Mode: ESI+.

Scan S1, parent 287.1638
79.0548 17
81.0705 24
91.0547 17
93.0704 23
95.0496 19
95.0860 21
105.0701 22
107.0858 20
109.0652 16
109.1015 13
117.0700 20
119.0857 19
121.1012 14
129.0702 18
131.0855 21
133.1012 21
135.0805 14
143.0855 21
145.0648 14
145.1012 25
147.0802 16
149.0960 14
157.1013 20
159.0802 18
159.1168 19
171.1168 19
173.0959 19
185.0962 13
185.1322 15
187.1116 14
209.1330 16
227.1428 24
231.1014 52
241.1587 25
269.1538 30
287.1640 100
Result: Composition C18H23O3+; not identified further. Retention time: 537 s.
Fragment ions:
- 287.1640 precursor
- 269.1538 C18H21O2+ (loss of H2O)
- 241.1587 C17H21O+ (loss of CH2O2)
- 231.1014 C14H15O3+ (loss of C4H8)
- 227.1428 C16H19O+ (loss of C2H4O2)
- 209.1330 C16H17+ (loss of C2H6O3)
- 187.1116 C13H15O+
- 185.1322 C14H17+
- 185.0962 C13H13O+
- 173.0959 C12H13O+
- 171.1168 C13H15+
- 159.1168 C12H15+
- 159.0802 C11H11O+
- 157.1013 C12H13+
- 149.0960 C10H13O+
- 145.0648 C10H9O+
- 143.0855 C11H11+
- 135.0805 C9H11O+
- 131.0855 C10H11+
- 129.0702 C10H9+
- 121.1012 C9H13+
- 119.0857 C9H11+
- 117.0700 C9H9+
- 109.1015 C8H13+
- 109.0652 C7H9O+
- 107.0858 C8H11+
- 105.0701 C8H9+
- 95.0860 C7H11+
- 95.0496 C6H7O+
- 93.0704 C7H9+
- 91.0547 C7H7+
- 81.0705 C6H9+
- 79.0548 C6H7+

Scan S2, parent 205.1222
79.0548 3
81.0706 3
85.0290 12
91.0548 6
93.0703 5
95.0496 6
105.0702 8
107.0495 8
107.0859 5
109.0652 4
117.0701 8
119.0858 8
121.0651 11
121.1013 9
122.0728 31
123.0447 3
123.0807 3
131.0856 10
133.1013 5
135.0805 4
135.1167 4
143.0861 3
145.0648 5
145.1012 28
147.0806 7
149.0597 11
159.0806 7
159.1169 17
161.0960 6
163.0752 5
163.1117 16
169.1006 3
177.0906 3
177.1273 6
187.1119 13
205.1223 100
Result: Composition C13H17O2+; not identified further. Retention time: 534 s.
Fragment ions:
- 205.1223 precursor
- 187.1119 C13H15O+ (loss of H2O)
- 177.1273 C12H17O+ (loss of CO)
- 177.0906 C11H13O2+ (loss of C2H4)
- 169.1006 C13H13+ (loss of 2 H2O)
- 163.1117 C11H15O+ (loss of C2H2O)
- 163.0752 C10H11O2+ (loss of C3H6)
- 161.0960 C11H13O+ (loss of C2H4O)
- 159.1169 C12H15+ (loss of CH2O2)
- 159.0806 C11H11O+ (loss of C2H6O)
- 149.0597 C9H9O2+ (loss of C4H8)
- 145.0648 C10H9O+ (loss of C3H8O)
- 143.0861 C11H11+ (loss of C2H6O2)
- 135.1167 C10H15+ (loss of C3H2O2)
- 135.0805 C9H11O+ (loss of C4H6O)
- 131.0856 C10H11+ (loss of C3H6O2)
- 123.0807 C8H11O+ (loss of C5H6O)
- 123.0447 C7H7O2+ (loss of C6H10)
- 122.0728 C8H10O+•
- 121.1013 C9H13+ (loss of C4H4O2)
- 121.0651 C8H9O+ (loss of C5H8O)
- 119.0858 C9H11+ (loss of C4H6O2)
- 117.0701 C9H9+ (loss of C4H8O2)
- 109.0652 C7H9O+ (loss of C6H8O)
- 107.0859 C8H11+ (loss of C5H6O2)
- 107.0495 C7H7O+ (loss of C6H10O)
- 105.0702 C8H9+
- 95.0496 C6H7O+
- 93.0703 C7H9+
- 91.0548 C7H7+
- 85.0290 C4H5O2+
- 81.0706 C6H9+
- 79.0548 C6H7+

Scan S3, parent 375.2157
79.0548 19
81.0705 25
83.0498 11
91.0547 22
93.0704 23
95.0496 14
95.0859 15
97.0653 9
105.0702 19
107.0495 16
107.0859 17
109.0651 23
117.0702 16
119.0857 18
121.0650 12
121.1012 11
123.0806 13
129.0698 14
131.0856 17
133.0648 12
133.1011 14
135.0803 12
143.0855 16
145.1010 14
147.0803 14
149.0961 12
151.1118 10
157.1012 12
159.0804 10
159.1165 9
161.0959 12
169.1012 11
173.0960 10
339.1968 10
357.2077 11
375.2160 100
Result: Composition C22H31O5+; not identified further. Retention time: 534 s.
Fragment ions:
- 375.2160 precursor
- 339.1968 C22H27O3+ (loss of 2 H2O)
- 173.0960 C12H13O+
- 169.1012 C13H13+
- 161.0959 C11H13O+
- 159.1165 C12H15+
- 159.0804 C11H11O+
- 157.1012 C12H13+
- 151.1118 C10H15O+
- 149.0961 C10H13O+
- 143.0855 C11H11+
- 135.0803 C9H11O+
- 133.0648 C9H9O+
- 131.0856 C10H11+
- 129.0698 C10H9+
- 123.0806 C8H11O+
- 121.1012 C9H13+
- 121.0650 C8H9O+
- 119.0857 C9H11+
- 117.0702 C9H9+
- 109.0651 C7H9O+
- 107.0859 C8H11+
- 107.0495 C7H7O+
- 105.0702 C8H9+
- 97.0653 C6H9O+
- 95.0859 C7H11+
- 95.0496 C6H7O+
- 93.0704 C7H9+
- 91.0547 C7H7+
- 83.0498 C5H7O+
- 81.0705 C6H9+
- 79.0548 C6H7+

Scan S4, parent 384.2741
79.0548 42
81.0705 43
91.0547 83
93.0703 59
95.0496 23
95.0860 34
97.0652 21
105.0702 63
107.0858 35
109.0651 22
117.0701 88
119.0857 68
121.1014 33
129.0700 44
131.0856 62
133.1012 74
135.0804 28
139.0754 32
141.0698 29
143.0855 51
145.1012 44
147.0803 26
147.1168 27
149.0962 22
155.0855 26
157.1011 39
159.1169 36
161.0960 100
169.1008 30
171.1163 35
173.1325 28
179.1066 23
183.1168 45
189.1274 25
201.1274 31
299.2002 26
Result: Composition C21H38NO5+; not identified further. Retention time: 537 s.
Fragment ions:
- 299.2002 C20H27O2+ (loss of CH11NO3)
- 201.1274 C14H17O+
- 189.1274 C13H17O+
- 183.1168 C14H15+
- 179.1066 C11H15O2+
- 173.1325 C13H17+
- 171.1163 C13H15+
- 169.1008 C13H13+
- 161.0960 C11H13O+
- 159.1169 C12H15+
- 157.1011 C12H13+
- 155.0855 C12H11+
- 149.0962 C10H13O+
- 147.1168 C11H15+
- 143.0855 C11H11+
- 141.0698 C11H9+
- 139.0754 C8H11O2+
- 135.0804 C9H11O+
- 131.0856 C10H11+
- 129.0700 C10H9+
- 121.1014 C9H13+
- 119.0857 C9H11+
- 117.0701 C9H9+
- 109.0651 C7H9O+
- 107.0858 C8H11+
- 105.0702 C8H9+
- 97.0652 C6H9O+
- 95.0860 C7H11+
- 95.0496 C6H7O+
- 93.0703 C7H9+
- 91.0547 C7H7+
- 81.0705 C6H9+
- 79.0548 C6H7+

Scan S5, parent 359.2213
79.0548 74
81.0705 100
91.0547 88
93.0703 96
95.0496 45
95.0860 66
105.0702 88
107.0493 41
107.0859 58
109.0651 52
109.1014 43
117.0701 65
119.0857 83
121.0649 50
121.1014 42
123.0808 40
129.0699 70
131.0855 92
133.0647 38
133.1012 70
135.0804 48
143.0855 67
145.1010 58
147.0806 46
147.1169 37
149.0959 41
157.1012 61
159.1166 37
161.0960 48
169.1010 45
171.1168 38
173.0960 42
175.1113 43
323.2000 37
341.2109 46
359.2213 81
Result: Likely formula C22H30O4 ([M+H]+, ion C22H31O4+). Retention time: 536 s.
Structure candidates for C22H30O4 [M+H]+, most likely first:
- Canrenoic acid, CC12CCC(=O)C=C1C=CC1C2CCC2(C)C1CCC2(O)CCC(=O)O: 0.24
- 13-epi-13-J4-NeuroP, CCC1C(=O)C=CC1C=CC(O)CC=CCC=CCC=CCCC(=O)O: 0.04
- other: 0.72
Fragment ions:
- 359.2213 precursor
- 341.2109 C22H29O3+ (loss of H2O)
- 323.2000 C22H27O2+ (loss of 2 H2O)
- 175.1113 C12H15O+
- 173.0960 C12H13O+
- 171.1168 C13H15+
- 169.1010 C13H13+
- 161.0960 C11H13O+
- 159.1166 C12H15+
- 157.1012 C12H13+
- 149.0959 C10H13O+
- 147.1169 C11H15+
- 143.0855 C11H11+
- 135.0804 C9H11O+
- 133.0647 C9H9O+
- 131.0855 C10H11+
- 129.0699 C10H9+
- 123.0808 C8H11O+
- 121.1014 C9H13+
- 121.0649 C8H9O+
- 119.0857 C9H11+
- 117.0701 C9H9+
- 109.1014 C8H13+
- 109.0651 C7H9O+
- 107.0859 C8H11+
- 107.0493 C7H7O+
- 105.0702 C8H9+
- 95.0860 C7H11+
- 95.0496 C6H7O+
- 93.0703 C7H9+
- 91.0547 C7H7+
- 81.0705 C6H9+
- 79.0548 C6H7+

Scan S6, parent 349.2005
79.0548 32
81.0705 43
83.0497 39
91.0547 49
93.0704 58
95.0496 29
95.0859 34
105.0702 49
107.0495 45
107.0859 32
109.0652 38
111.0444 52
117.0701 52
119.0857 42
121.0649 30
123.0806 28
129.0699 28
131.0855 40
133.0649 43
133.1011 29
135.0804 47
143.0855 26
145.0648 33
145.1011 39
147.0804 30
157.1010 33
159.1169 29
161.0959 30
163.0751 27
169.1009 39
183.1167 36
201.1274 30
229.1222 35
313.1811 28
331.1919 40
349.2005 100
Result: Composition C20H29O5+; not identified further. Retention time: 538 s.
Fragment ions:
- 349.2005 precursor
- 313.1811 C20H25O3+ (loss of 2 H2O)
- 229.1222 C15H17O2+
- 201.1274 C14H17O+
- 183.1167 C14H15+
- 169.1009 C13H13+
- 163.0751 C10H11O2+
- 161.0959 C11H13O+
- 159.1169 C12H15+
- 157.1010 C12H13+
- 145.0648 C10H9O+
- 143.0855 C11H11+
- 135.0804 C9H11O+
- 133.0649 C9H9O+
- 131.0855 C10H11+
- 129.0699 C10H9+
- 123.0806 C8H11O+
- 121.0649 C8H9O+
- 119.0857 C9H11+
- 117.0701 C9H9+
- 111.0444 C6H7O2+
- 109.0652 C7H9O+
- 107.0859 C8H11+
- 107.0495 C7H7O+
- 105.0702 C8H9+
- 95.0859 C7H11+
- 95.0496 C6H7O+
- 93.0704 C7H9+
- 91.0547 C7H7+
- 83.0497 C5H7O+
- 81.0705 C6H9+
- 79.0548 C6H7+

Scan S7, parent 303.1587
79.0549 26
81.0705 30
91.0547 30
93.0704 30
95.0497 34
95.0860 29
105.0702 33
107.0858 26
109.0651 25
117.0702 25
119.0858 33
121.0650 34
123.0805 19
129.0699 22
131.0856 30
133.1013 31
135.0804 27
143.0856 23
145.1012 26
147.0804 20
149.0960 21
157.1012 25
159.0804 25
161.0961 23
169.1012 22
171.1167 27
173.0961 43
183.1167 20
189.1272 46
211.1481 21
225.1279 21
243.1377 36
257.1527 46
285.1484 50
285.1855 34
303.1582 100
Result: Composition C18H23O4+; not identified further. Retention time: 536 s.
Fragment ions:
- 303.1582 precursor
- 285.1484 C18H21O3+ (loss of H2O)
- 243.1377 C16H19O2+ (loss of C2H4O2)
- 225.1279 C16H17O+ (loss of C2H6O3)
- 211.1481 C16H19+ (loss of C2H4O4)
- 189.1272 C13H17O+
- 183.1167 C14H15+
- 173.0961 C12H13O+
- 171.1167 C13H15+
- 169.1012 C13H13+
- 161.0961 C11H13O+
- 159.0804 C11H11O+
- 157.1012 C12H13+
- 149.0960 C10H13O+
- 143.0856 C11H11+
- 135.0804 C9H11O+
- 131.0856 C10H11+
- 129.0699 C10H9+
- 123.0805 C8H11O+
- 121.0650 C8H9O+
- 119.0858 C9H11+
- 117.0702 C9H9+
- 109.0651 C7H9O+
- 107.0858 C8H11+
- 105.0702 C8H9+
- 95.0860 C7H11+
- 95.0497 C6H7O+
- 93.0704 C7H9+
- 91.0547 C7H7+
- 81.0705 C6H9+
- 79.0549 C6H7+

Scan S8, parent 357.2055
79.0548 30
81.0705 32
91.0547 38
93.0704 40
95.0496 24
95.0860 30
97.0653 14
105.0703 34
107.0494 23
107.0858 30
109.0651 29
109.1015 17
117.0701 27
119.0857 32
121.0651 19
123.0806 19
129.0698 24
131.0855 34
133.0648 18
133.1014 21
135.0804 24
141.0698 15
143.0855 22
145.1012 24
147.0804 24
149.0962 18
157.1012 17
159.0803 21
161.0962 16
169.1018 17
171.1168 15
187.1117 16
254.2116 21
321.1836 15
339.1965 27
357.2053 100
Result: Composition C22H29O4+; not identified further. Retention time: 535 s.
Fragment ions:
- 357.2053 precursor
- 339.1965 C22H27O3+ (loss of H2O)
- 187.1117 C13H15O+
- 171.1168 C13H15+
- 169.1018 C13H13+
- 161.0962 C11H13O+
- 159.0803 C11H11O+
- 157.1012 C12H13+
- 149.0962 C10H13O+
- 143.0855 C11H11+
- 141.0698 C11H9+
- 135.0804 C9H11O+
- 133.0648 C9H9O+
- 131.0855 C10H11+
- 129.0698 C10H9+
- 123.0806 C8H11O+
- 121.0651 C8H9O+
- 119.0857 C9H11+
- 117.0701 C9H9+
- 109.1015 C8H13+
- 109.0651 C7H9O+
- 107.0858 C8H11+
- 107.0494 C7H7O+
- 105.0703 C8H9+
- 97.0653 C6H9O+
- 95.0860 C7H11+
- 95.0496 C6H7O+
- 93.0704 C7H9+
- 91.0547 C7H7+
- 81.0705 C6H9+
- 79.0548 C6H7+

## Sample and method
Source given for the study: environmental samples
Mass spectrometer: Q Exactive
Run details: method: IODA acquisition, positive mode; material: seawater dissolved organic matter
Project: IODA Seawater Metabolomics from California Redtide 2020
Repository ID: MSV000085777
